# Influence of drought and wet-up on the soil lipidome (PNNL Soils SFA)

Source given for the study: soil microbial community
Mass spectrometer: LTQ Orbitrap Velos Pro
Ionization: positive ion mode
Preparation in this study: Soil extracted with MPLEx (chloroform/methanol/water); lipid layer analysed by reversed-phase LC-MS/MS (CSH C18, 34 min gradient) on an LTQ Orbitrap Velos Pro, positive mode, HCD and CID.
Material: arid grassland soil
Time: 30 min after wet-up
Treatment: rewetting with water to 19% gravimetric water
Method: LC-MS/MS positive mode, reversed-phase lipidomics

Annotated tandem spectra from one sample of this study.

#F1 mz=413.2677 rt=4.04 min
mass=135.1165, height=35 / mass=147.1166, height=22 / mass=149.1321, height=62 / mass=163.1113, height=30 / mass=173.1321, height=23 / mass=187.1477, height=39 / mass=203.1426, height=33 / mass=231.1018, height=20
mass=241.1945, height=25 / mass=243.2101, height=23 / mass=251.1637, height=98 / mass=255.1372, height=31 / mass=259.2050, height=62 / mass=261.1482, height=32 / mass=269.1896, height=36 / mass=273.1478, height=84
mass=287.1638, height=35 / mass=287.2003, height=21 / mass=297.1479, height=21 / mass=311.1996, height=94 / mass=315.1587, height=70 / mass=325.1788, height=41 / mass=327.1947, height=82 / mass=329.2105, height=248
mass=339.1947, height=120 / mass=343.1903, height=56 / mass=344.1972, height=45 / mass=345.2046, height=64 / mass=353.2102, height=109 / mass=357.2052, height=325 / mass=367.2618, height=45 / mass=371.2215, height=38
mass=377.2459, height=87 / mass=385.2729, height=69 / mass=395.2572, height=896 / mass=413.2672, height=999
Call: Ion formula C26H37O4+; adduct and structure open.
Annotated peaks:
413.2672 C26H37O4+ (precursor)
395.2572 C26H35O3+ (loss of H2O)
385.2729 C25H37O3+ (loss of CO)
377.2459 C26H33O2+ (loss of 2 H2O)
371.2215 C23H31O4+ (loss of C3H6)
367.2618 C25H35O2+ (loss of CH2O2)
357.2052 C22H29O4+ (loss of C4H8)
353.2102 C23H29O3+ (loss of C3H8O)
345.2046 C21H29O4+ (loss of C5H8)
343.1903 C21H27O4+ (loss of C5H10)
339.1947 C22H27O3+ (loss of C4H10O)
329.2105 C21H29O3+ (loss of C5H8O)
327.1947 C21H27O3+ (loss of C5H10O)
325.1788 C21H25O3+ (loss of C5H12O)
315.1587 C19H23O4+ (loss of C7H14)
311.1996 C21H27O2+
273.1478 C17H21O3+
259.2050 C18H27O+
251.1637 C15H23O3+
187.1477 C14H19+
149.1321 C11H17+

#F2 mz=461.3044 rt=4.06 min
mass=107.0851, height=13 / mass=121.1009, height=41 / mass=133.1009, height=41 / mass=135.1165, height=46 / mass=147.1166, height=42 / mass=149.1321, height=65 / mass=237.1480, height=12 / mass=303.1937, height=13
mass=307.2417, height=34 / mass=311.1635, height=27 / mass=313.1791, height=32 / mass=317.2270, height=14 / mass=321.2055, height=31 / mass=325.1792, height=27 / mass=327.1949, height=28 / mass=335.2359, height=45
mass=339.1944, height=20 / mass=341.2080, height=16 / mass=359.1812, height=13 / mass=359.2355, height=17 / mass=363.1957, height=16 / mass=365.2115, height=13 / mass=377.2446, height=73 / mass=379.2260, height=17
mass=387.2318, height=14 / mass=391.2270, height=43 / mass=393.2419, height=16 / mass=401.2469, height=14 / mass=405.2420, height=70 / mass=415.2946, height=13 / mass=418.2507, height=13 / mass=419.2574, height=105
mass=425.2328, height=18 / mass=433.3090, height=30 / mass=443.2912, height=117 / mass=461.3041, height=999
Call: Ion formula probably C31H41O3+. Possibly formed in the source.
Annotated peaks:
461.3041 C31H41O3+ (precursor)
443.2912 C31H39O2+ (loss of H2O)
433.3090 C30H41O2+ (loss of CO)
419.2574 C28H35O3+ (loss of C3H6)
418.2507 C28H34O3+•
405.2420 C27H33O3+ (loss of C4H8)
401.2469 C28H33O2+ (loss of C3H8O)
393.2419 C26H33O3+ (loss of C5H8)
391.2270 C26H31O3+ (loss of C5H10)
387.2318 C27H31O2+ (loss of C4H10O)
379.2260 C25H31O3+ (loss of C6H10)
377.2446 C26H33O2+ (loss of C5H8O)
365.2115 C24H29O3+ (loss of C7H12)
363.1957 C24H27O3+ (loss of C7H14)
359.2355 C26H31O+
339.1944 C22H27O3+
335.2359 C24H31O+
327.1949 C21H27O3+
325.1792 C21H25O3+
317.2270 C24H29+
313.1791 C20H25O3+
311.1635 C20H23O3+
307.2417 C23H31+
303.1937 C19H27O3+
237.1480 C14H21O3+
149.1321 C11H17+
147.1166 C11H15+
135.1165 C10H15+
133.1009 C10H13+
121.1009 C9H13+
107.0851 C8H11+

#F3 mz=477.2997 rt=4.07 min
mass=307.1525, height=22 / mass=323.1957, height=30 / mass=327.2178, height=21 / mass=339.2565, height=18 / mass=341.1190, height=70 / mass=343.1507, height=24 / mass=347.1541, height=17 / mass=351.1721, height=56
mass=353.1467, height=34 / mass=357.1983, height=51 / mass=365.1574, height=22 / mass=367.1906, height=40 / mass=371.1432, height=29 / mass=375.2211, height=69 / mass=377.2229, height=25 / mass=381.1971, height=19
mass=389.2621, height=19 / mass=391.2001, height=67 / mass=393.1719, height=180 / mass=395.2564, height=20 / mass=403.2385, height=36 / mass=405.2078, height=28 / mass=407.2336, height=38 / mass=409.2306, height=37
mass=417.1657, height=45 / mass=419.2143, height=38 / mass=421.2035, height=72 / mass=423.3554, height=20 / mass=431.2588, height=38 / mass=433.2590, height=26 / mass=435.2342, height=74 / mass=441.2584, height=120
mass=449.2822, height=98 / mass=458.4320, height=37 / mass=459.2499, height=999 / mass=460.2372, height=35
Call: Unknown.

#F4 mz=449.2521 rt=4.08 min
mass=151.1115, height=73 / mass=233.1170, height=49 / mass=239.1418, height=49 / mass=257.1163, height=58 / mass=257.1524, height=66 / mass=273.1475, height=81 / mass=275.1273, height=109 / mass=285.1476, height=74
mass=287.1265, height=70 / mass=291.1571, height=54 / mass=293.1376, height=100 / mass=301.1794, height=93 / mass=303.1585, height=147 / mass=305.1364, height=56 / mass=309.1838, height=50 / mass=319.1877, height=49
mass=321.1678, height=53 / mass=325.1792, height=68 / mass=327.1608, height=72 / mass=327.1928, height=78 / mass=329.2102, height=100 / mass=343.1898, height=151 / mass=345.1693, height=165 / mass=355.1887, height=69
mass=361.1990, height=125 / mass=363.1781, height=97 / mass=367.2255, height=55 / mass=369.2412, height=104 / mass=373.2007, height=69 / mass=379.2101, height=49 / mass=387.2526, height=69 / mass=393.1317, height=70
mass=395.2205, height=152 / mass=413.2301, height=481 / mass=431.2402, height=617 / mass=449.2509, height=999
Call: Ion C25H37O7+, likely [M+H]+ of C25H36O7; structure open.
Annotated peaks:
449.2509 C25H37O7+ (precursor)
431.2402 C25H35O6+ (loss of H2O)
413.2301 C25H33O5+ (loss of 2 H2O)
395.2205 C25H31O4+ (loss of 3 H2O)
387.2526 C24H35O4+ (loss of CH2O3)
379.2101 C21H31O6+ (loss of C4H6O)
373.2007 C22H29O5+ (loss of C3H8O2)
369.2412 C24H33O3+ (loss of CH4O4)
367.2255 C24H31O3+ (loss of CH6O4)
363.1781 C20H27O6+ (loss of C5H10O)
361.1990 C21H29O5+ (loss of C4H8O2)
355.1887 C22H27O4+ (loss of C3H10O3)
345.1693 C20H25O5+
343.1898 C21H27O4+
329.2102 C21H29O3+
327.1928 C21H27O3+
321.1678 C18H25O5+
319.1877 C19H27O4+
305.1364 C17H21O5+
303.1585 C18H23O4+
301.1794 C19H25O3+
293.1376 C16H21O5+
291.1571 C17H23O4+
287.1265 C17H19O4+
285.1476 C18H21O3+
275.1273 C16H19O4+
273.1475 C17H21O3+
257.1524 C17H21O2+
257.1163 C16H17O3+
239.1418 C17H19O+
233.1170 C14H17O3+
151.1115 C10H15O+

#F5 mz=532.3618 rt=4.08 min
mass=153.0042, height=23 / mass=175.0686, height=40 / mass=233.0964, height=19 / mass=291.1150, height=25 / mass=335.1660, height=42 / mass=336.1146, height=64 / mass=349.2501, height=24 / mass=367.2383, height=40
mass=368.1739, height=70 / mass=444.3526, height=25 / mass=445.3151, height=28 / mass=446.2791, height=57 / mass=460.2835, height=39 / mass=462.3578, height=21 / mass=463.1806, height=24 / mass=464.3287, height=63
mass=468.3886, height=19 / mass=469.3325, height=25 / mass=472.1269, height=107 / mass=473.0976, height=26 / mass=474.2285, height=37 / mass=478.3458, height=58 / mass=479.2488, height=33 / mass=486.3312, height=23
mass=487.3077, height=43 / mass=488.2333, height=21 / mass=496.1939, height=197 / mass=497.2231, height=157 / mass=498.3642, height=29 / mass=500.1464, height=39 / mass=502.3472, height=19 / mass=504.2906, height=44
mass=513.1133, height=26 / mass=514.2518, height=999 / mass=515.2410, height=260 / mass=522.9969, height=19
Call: Not annotated.

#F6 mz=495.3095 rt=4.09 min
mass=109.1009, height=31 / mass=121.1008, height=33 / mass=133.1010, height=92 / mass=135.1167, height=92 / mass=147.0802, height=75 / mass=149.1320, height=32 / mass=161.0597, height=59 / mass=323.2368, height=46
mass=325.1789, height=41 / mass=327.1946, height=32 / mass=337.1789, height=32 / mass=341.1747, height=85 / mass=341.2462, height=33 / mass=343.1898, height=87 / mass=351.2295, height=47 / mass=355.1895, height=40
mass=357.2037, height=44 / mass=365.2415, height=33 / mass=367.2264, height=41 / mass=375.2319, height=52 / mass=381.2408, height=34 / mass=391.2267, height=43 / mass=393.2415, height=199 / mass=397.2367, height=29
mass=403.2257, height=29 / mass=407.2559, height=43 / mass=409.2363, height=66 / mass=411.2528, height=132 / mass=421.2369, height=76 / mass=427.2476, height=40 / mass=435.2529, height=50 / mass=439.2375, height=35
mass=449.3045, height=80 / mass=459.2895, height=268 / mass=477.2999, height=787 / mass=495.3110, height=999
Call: Ion formula probably C31H43O5+. This ion alone may not settle the call.
Annotated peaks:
495.3110 C31H43O5+ (precursor)
477.2999 C31H41O4+ (loss of H2O)
459.2895 C31H39O3+ (loss of 2 H2O)
449.3045 C30H41O3+ (loss of CH2O2)
435.2529 C28H35O4+ (loss of C3H8O)
427.2476 C26H35O5+ (loss of C5H8)
421.2369 C27H33O4+ (loss of C4H10O)
411.2528 C26H35O4+ (loss of C5H8O)
409.2363 C26H33O4+ (loss of C5H10O)
407.2559 C27H35O3+ (loss of C4H8O2)
393.2415 C26H33O3+
391.2267 C26H31O3+
381.2408 C25H33O3+
375.2319 C26H31O2+
367.2264 C24H31O3+
357.2037 C22H29O4+
355.1895 C22H27O4+
351.2295 C24H31O2+
343.1898 C21H27O4+
341.2462 C23H33O2+
341.1747 C21H25O4+
337.1789 C22H25O3+
327.1946 C21H27O3+
325.1789 C21H25O3+
323.2368 C23H31O+
161.0597 C10H9O2+
149.1320 C11H17+
147.0802 C10H11O+
135.1167 C10H15+
133.1010 C10H13+
121.1008 C9H13+

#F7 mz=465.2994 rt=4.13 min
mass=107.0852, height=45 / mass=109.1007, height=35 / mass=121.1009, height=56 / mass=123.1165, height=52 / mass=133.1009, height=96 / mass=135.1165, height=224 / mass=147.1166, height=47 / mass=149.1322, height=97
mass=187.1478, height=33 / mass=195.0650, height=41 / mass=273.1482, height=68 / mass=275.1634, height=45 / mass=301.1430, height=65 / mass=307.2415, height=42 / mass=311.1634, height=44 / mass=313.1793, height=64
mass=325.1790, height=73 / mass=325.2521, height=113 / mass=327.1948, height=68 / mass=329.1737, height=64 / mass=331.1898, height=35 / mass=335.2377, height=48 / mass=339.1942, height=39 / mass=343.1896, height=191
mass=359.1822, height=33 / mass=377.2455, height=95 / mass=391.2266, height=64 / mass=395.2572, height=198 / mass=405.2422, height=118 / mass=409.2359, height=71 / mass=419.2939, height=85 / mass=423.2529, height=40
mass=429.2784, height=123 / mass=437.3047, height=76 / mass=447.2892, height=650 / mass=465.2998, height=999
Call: Ion formula C30H41O4+; adduct and structure open.
Annotated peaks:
465.2998 C30H41O4+ (precursor)
447.2892 C30H39O3+ (loss of H2O)
437.3047 C29H41O3+ (loss of CO)
429.2784 C30H37O2+ (loss of 2 H2O)
423.2529 C27H35O4+ (loss of C3H6)
419.2939 C29H39O2+ (loss of CH2O2)
409.2359 C26H33O4+ (loss of C4H8)
405.2422 C27H33O3+ (loss of C3H8O)
395.2572 C26H35O3+ (loss of C4H6O)
391.2266 C26H31O3+ (loss of C4H10O)
377.2455 C26H33O2+ (loss of C4H8O2)
343.1896 C21H27O4+
339.1942 C22H27O3+
331.1898 C20H27O4+
329.1737 C20H25O4+
327.1948 C21H27O3+
325.2521 C23H33O+
325.1790 C21H25O3+
313.1793 C20H25O3+
311.1634 C20H23O3+
307.2415 C23H31+
301.1430 C18H21O4+
275.1634 C17H23O3+
273.1482 C17H21O3+
195.0650 C10H11O4+
187.1478 C14H19+
149.1322 C11H17+
147.1166 C11H15+
135.1165 C10H15+
133.1009 C10H13+
123.1165 C9H15+
121.1009 C9H13+
109.1007 C8H13+
107.0852 C8H11+

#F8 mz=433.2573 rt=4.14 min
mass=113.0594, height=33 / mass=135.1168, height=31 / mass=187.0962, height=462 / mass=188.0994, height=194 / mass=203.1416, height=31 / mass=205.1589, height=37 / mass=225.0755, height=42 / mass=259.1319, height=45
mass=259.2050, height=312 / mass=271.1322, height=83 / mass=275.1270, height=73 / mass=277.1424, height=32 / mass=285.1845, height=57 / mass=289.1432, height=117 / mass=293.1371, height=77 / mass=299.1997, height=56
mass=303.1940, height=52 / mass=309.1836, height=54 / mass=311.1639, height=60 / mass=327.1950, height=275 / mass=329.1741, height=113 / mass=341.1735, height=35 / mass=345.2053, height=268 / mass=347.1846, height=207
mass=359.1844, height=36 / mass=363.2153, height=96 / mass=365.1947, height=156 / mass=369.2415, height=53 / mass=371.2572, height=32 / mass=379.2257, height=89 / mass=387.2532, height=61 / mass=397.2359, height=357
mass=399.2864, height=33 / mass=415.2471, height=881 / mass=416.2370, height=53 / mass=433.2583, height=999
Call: Ion formula C25H37O6+; adduct and structure open.
Annotated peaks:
433.2583 C25H37O6+ (precursor)
415.2471 C25H35O5+ (loss of H2O)
397.2359 C25H33O4+ (loss of 2 H2O)
387.2532 C24H35O4+ (loss of CH2O2)
379.2257 C25H31O3+ (loss of 3 H2O)
369.2415 C24H33O3+ (loss of CH2O2 + H2O)
365.1947 C20H29O6+ (loss of C5H8)
363.2153 C21H31O5+ (loss of C4H6O)
359.1844 C21H27O5+ (loss of C4H10O)
347.1846 C20H27O5+ (loss of C5H10O)
345.2053 C21H29O4+ (loss of C4H8O2)
329.1741 C20H25O4+
327.1950 C21H27O3+
303.1940 C19H27O3+
299.1997 C20H27O2+
293.1371 C16H21O5+
289.1432 C17H21O4+
285.1845 C19H25O2+
275.1270 C16H19O4+
271.1322 C17H19O3+
259.2050 C18H27O+
259.1319 C16H19O3+
225.0755 C11H13O5+
205.1589 C14H21O+
187.0962 C9H15O4+

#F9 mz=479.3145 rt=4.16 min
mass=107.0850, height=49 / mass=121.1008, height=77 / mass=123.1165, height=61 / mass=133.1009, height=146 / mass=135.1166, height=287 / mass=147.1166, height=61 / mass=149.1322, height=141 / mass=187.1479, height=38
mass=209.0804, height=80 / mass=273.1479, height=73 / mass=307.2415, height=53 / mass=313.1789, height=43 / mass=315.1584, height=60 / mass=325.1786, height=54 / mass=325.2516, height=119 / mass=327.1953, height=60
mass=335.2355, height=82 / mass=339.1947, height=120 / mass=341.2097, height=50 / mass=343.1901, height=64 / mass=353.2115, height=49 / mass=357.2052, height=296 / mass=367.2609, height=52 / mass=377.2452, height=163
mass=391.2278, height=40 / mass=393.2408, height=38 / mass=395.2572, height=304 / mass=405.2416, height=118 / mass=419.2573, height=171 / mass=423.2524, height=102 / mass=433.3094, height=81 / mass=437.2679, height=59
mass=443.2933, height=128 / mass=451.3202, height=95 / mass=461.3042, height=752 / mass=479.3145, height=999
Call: Ion formula C31H43O4+; adduct and structure open. This ion alone may not settle the call.
Annotated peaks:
479.3145 C31H43O4+ (precursor)
461.3042 C31H41O3+ (loss of H2O)
451.3202 C30H43O3+ (loss of CO)
443.2933 C31H39O2+ (loss of 2 H2O)
437.2679 C28H37O4+ (loss of C3H6)
433.3094 C30H41O2+ (loss of CH2O2)
423.2524 C27H35O4+ (loss of C4H8)
419.2573 C28H35O3+ (loss of C3H8O)
405.2416 C27H33O3+ (loss of C4H10O)
395.2572 C26H35O3+ (loss of C5H8O)
393.2408 C26H33O3+ (loss of C5H10O)
377.2452 C26H33O2+
367.2609 C25H35O2+
357.2052 C22H29O4+
353.2115 C23H29O3+
343.1901 C21H27O4+
341.2097 C22H29O3+
339.1947 C22H27O3+
335.2355 C24H31O+
327.1953 C21H27O3+
325.2516 C23H33O+
325.1786 C21H25O3+
315.1584 C19H23O4+
313.1789 C20H25O3+
307.2415 C23H31+
273.1479 C17H21O3+
209.0804 C11H13O4+
187.1479 C14H19+
149.1322 C11H17+
147.1166 C11H15+
135.1166 C10H15+
133.1009 C10H13+
123.1165 C9H15+
121.1008 C9H13+
107.0850 C8H11+

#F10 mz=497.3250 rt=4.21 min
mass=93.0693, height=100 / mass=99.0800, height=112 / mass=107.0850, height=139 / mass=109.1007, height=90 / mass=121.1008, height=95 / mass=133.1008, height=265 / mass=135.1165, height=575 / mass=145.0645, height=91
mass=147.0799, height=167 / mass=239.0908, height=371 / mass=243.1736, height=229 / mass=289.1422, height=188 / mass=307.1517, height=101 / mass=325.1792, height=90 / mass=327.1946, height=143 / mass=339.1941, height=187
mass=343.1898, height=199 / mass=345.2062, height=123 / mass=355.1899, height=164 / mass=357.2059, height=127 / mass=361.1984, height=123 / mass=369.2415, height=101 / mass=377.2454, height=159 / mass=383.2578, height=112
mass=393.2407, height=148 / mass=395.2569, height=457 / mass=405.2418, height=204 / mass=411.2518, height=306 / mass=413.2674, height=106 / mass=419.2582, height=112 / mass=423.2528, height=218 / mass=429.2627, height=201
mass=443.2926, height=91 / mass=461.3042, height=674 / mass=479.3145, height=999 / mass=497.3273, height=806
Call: Ion formula C31H45O5+; adduct and structure open.
Annotated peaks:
497.3273 C31H45O5+ (precursor)
479.3145 C31H43O4+ (loss of H2O)
461.3042 C31H41O3+ (loss of 2 H2O)
443.2926 C31H39O2+ (loss of 3 H2O)
429.2627 C26H37O5+ (loss of C5H8)
423.2528 C27H35O4+ (loss of C4H10O)
419.2582 C28H35O3+ (loss of C3H10O2)
413.2674 C26H37O4+ (loss of C5H8O)
411.2518 C26H35O4+ (loss of C5H10O)
395.2569 C26H35O3+
393.2407 C26H33O3+
383.2578 C25H35O3+
377.2454 C26H33O2+
369.2415 C24H33O3+
361.1984 C21H29O5+
357.2059 C22H29O4+
355.1899 C22H27O4+
345.2062 C21H29O4+
343.1898 C21H27O4+
339.1941 C22H27O3+
327.1946 C21H27O3+
325.1792 C21H25O3+
307.1517 C17H23O5+
289.1422 C17H21O4+
243.1736 C17H23O+
239.0908 C12H15O5+
147.0799 C10H11O+
145.0645 C10H9O+
135.1165 C10H15+
133.1008 C10H13+
121.1008 C9H13+
109.1007 C8H13+
107.0850 C8H11+
99.0800 C6H11O+
93.0693 C7H9+

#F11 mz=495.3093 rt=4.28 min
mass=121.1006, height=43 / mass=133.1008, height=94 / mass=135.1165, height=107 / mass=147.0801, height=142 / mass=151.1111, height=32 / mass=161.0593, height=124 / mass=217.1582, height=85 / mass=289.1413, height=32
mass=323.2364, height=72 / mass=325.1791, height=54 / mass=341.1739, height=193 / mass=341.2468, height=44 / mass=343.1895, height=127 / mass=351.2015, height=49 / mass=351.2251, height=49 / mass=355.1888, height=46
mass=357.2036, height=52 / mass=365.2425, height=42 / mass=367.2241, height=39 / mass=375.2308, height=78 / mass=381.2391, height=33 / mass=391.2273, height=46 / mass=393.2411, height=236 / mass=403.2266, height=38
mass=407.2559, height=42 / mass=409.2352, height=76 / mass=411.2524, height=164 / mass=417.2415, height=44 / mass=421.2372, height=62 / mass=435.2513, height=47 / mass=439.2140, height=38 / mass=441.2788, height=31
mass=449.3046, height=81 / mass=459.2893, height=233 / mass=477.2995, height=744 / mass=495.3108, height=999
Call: Precursor ion composition C31H43O5+; no structure assigned.
Annotated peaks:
495.3108 C31H43O5+ (precursor)
477.2995 C31H41O4+ (loss of H2O)
459.2893 C31H39O3+ (loss of 2 H2O)
449.3046 C30H41O3+ (loss of CH2O2)
441.2788 C31H37O2+ (loss of 3 H2O)
435.2513 C28H35O4+ (loss of C3H8O)
421.2372 C27H33O4+ (loss of C4H10O)
417.2415 C28H33O3+ (loss of C3H10O2)
411.2524 C26H35O4+ (loss of C5H8O)
409.2352 C26H33O4+ (loss of C5H10O)
407.2559 C27H35O3+ (loss of C4H8O2)
393.2411 C26H33O3+
391.2273 C26H31O3+
375.2308 C26H31O2+
367.2241 C24H31O3+
357.2036 C22H29O4+
355.1888 C22H27O4+
343.1895 C21H27O4+
341.2468 C23H33O2+
341.1739 C21H25O4+
325.1791 C21H25O3+
323.2364 C23H31O+
289.1413 C17H21O4+
217.1582 C15H21O+
161.0593 C10H9O2+
151.1111 C10H15O+
147.0801 C10H11O+
135.1165 C10H15+
133.1008 C10H13+
121.1006 C9H13+

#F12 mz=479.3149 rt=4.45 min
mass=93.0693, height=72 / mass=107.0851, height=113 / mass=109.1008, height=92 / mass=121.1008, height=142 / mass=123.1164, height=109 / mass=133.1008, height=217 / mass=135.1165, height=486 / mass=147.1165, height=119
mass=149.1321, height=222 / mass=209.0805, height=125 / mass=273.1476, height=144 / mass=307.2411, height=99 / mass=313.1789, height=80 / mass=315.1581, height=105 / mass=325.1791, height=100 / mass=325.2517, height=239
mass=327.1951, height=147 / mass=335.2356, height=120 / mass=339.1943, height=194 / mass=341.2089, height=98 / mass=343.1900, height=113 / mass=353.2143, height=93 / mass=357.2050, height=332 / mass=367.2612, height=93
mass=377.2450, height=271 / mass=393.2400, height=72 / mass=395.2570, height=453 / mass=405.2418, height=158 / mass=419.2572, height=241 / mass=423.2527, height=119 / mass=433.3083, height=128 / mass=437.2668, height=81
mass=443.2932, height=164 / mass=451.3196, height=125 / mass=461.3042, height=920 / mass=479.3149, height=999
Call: Ion formula probably C31H43O4+. This ion alone may not settle the call.
Annotated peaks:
479.3149 C31H43O4+ (precursor)
461.3042 C31H41O3+ (loss of H2O)
451.3196 C30H43O3+ (loss of CO)
443.2932 C31H39O2+ (loss of 2 H2O)
437.2668 C28H37O4+ (loss of C3H6)
433.3083 C30H41O2+ (loss of CH2O2)
423.2527 C27H35O4+ (loss of C4H8)
419.2572 C28H35O3+ (loss of C3H8O)
405.2418 C27H33O3+ (loss of C4H10O)
395.2570 C26H35O3+ (loss of C5H8O)
393.2400 C26H33O3+ (loss of C5H10O)
377.2450 C26H33O2+
367.2612 C25H35O2+
357.2050 C22H29O4+
343.1900 C21H27O4+
341.2089 C22H29O3+
339.1943 C22H27O3+
335.2356 C24H31O+
327.1951 C21H27O3+
325.2517 C23H33O+
325.1791 C21H25O3+
315.1581 C19H23O4+
313.1789 C20H25O3+
307.2411 C23H31+
273.1476 C17H21O3+
209.0805 C11H13O4+
149.1321 C11H17+
147.1165 C11H15+
135.1165 C10H15+
133.1008 C10H13+
123.1164 C9H15+
121.1008 C9H13+
109.1008 C8H13+
107.0851 C8H11+
93.0693 C7H9+

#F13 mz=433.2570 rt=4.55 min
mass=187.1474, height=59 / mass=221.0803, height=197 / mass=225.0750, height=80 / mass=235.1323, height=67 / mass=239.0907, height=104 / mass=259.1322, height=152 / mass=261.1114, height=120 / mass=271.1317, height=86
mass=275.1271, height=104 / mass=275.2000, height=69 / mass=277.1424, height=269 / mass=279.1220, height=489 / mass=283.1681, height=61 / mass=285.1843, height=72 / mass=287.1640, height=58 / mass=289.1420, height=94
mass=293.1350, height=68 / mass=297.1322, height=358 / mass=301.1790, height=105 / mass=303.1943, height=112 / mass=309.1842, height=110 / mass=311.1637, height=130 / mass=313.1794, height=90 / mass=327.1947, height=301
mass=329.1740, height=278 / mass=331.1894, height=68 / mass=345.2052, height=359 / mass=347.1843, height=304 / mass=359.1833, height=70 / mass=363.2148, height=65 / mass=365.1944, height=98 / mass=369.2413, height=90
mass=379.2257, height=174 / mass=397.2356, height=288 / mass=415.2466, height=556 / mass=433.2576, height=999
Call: Ion formula C25H37O6+; adduct and structure open.
Annotated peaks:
433.2576 C25H37O6+ (precursor)
415.2466 C25H35O5+ (loss of H2O)
397.2356 C25H33O4+ (loss of 2 H2O)
379.2257 C25H31O3+ (loss of 3 H2O)
369.2413 C24H33O3+ (loss of CH2O2 + H2O)
365.1944 C20H29O6+ (loss of C5H8)
363.2148 C21H31O5+ (loss of C4H6O)
359.1833 C21H27O5+ (loss of C4H10O)
347.1843 C20H27O5+ (loss of C5H10O)
345.2052 C21H29O4+ (loss of C4H8O2)
331.1894 C20H27O4+
329.1740 C20H25O4+
327.1947 C21H27O3+
313.1794 C20H25O3+
303.1943 C19H27O3+
301.1790 C19H25O3+
297.1322 C15H21O6+
289.1420 C17H21O4+
287.1640 C18H23O3+
285.1843 C19H25O2+
283.1681 C19H23O2+
279.1220 C15H19O5+
277.1424 C16H21O4+
275.2000 C18H27O2+
275.1271 C16H19O4+
271.1317 C17H19O3+
261.1114 C15H17O4+
259.1322 C16H19O3+
239.0907 C12H15O5+
235.1323 C14H19O3+
225.0750 C11H13O5+
221.0803 C12H13O4+
187.1474 C14H19+

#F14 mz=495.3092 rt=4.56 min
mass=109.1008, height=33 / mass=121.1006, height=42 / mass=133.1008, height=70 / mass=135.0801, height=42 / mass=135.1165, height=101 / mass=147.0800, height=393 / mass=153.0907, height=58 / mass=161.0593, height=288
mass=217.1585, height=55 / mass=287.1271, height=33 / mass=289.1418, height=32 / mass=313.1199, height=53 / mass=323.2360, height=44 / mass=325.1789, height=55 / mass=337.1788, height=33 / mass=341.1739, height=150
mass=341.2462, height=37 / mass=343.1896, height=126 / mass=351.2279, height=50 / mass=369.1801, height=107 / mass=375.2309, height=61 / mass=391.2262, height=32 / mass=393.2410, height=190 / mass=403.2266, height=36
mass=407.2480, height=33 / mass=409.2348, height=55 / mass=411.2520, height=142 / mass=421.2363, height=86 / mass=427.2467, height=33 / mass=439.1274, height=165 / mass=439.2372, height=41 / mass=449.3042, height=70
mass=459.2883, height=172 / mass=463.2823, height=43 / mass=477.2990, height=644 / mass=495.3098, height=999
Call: Precursor ion composition C31H43O5+; no structure assigned.
Annotated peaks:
495.3098 C31H43O5+ (precursor)
477.2990 C31H41O4+ (loss of H2O)
463.2823 C30H39O4+ (loss of CH4O)
459.2883 C31H39O3+ (loss of 2 H2O)
449.3042 C30H41O3+ (loss of CH2O2)
427.2467 C26H35O5+ (loss of C5H8)
421.2363 C27H33O4+ (loss of C4H10O)
411.2520 C26H35O4+ (loss of C5H8O)
409.2348 C26H33O4+ (loss of C5H10O)
393.2410 C26H33O3+
391.2262 C26H31O3+
375.2309 C26H31O2+
343.1896 C21H27O4+
341.2462 C23H33O2+
341.1739 C21H25O4+
337.1788 C22H25O3+
325.1789 C21H25O3+
323.2360 C23H31O+
289.1418 C17H21O4+
287.1271 C17H19O4+
217.1585 C15H21O+
161.0593 C10H9O2+
153.0907 C9H13O2+
147.0800 C10H11O+
135.1165 C10H15+
135.0801 C9H11O+
133.1008 C10H13+
121.1006 C9H13+
109.1008 C8H13+

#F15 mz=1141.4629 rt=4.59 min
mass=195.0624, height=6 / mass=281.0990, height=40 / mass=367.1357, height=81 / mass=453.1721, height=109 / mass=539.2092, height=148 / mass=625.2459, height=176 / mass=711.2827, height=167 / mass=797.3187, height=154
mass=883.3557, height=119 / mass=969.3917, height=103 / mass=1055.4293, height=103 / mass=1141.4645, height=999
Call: Unknown.

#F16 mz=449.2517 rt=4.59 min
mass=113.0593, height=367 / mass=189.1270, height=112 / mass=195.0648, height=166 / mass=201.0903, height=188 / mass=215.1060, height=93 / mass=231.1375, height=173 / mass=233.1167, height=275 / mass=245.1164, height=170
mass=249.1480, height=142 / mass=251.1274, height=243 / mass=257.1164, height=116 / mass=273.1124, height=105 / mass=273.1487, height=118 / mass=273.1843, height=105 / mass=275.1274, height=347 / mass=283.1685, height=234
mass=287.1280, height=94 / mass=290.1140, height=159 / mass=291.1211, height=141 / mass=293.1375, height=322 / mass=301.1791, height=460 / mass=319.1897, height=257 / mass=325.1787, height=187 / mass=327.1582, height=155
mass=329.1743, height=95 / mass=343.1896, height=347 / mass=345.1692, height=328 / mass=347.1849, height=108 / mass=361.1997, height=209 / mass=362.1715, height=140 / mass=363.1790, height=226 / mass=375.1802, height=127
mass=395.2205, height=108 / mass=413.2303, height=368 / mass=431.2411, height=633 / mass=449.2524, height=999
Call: Ion C25H37O7+, likely [M+H]+ of C25H36O7; structure open.
Annotated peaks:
449.2524 C25H37O7+ (precursor)
431.2411 C25H35O6+ (loss of H2O)
413.2303 C25H33O5+ (loss of 2 H2O)
395.2205 C25H31O4+ (loss of 3 H2O)
375.1802 C21H27O6+ (loss of C4H10O)
363.1790 C20H27O6+ (loss of C5H10O)
362.1715 C20H26O6+•
361.1997 C21H29O5+ (loss of C4H8O2)
347.1849 C20H27O5+
345.1692 C20H25O5+
343.1896 C21H27O4+
329.1743 C20H25O4+
319.1897 C19H27O4+
301.1791 C19H25O3+
293.1375 C16H21O5+
291.1211 C16H19O5+
290.1140 C16H18O5+•
287.1280 C17H19O4+
283.1685 C19H23O2+
275.1274 C16H19O4+
273.1843 C18H25O2+
273.1487 C17H21O3+
273.1124 C16H17O4+
257.1164 C16H17O3+
251.1274 C14H19O4+
249.1480 C15H21O3+
245.1164 C15H17O3+
233.1167 C14H17O3+
231.1375 C15H19O2+
215.1060 C14H15O2+
201.0903 C13H13O2+
195.0648 C10H11O4+
189.1270 C13H17O+
113.0593 C6H9O2+

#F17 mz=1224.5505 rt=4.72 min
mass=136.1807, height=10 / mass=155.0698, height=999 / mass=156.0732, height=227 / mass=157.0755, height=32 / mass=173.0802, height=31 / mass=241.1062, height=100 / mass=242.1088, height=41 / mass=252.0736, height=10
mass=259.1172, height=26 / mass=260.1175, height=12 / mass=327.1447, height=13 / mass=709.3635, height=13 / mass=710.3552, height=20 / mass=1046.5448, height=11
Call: No confident match or formula.

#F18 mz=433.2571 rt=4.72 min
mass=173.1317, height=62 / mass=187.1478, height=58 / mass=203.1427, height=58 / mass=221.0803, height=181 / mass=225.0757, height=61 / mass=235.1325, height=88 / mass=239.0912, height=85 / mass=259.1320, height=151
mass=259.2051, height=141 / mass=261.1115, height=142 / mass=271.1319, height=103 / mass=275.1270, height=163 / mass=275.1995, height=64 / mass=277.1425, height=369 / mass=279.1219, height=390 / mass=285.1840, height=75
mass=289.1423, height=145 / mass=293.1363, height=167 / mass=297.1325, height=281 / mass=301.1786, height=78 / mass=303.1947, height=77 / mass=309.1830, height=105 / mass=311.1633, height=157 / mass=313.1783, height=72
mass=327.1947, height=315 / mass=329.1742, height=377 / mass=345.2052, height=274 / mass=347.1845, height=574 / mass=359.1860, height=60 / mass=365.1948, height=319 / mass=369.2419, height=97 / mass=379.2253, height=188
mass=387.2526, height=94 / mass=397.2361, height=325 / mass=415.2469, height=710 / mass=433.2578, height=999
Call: Ion formula C25H37O6+; adduct and structure open.
Annotated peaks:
433.2578 C25H37O6+ (precursor)
415.2469 C25H35O5+ (loss of H2O)
397.2361 C25H33O4+ (loss of 2 H2O)
387.2526 C24H35O4+ (loss of CH2O2)
379.2253 C25H31O3+ (loss of 3 H2O)
369.2419 C24H33O3+ (loss of CH2O2 + H2O)
365.1948 C20H29O6+ (loss of C5H8)
347.1845 C20H27O5+ (loss of C5H10O)
345.2052 C21H29O4+ (loss of C4H8O2)
329.1742 C20H25O4+
327.1947 C21H27O3+
313.1783 C20H25O3+
303.1947 C19H27O3+
301.1786 C19H25O3+
297.1325 C15H21O6+
293.1363 C16H21O5+
289.1423 C17H21O4+
285.1840 C19H25O2+
279.1219 C15H19O5+
277.1425 C16H21O4+
275.1995 C18H27O2+
275.1270 C16H19O4+
271.1319 C17H19O3+
261.1115 C15H17O4+
259.2051 C18H27O+
259.1320 C16H19O3+
239.0912 C12H15O5+
235.1325 C14H19O3+
225.0757 C11H13O5+
221.0803 C12H13O4+
203.1427 C14H19O+
187.1478 C14H19+
173.1317 C13H17+
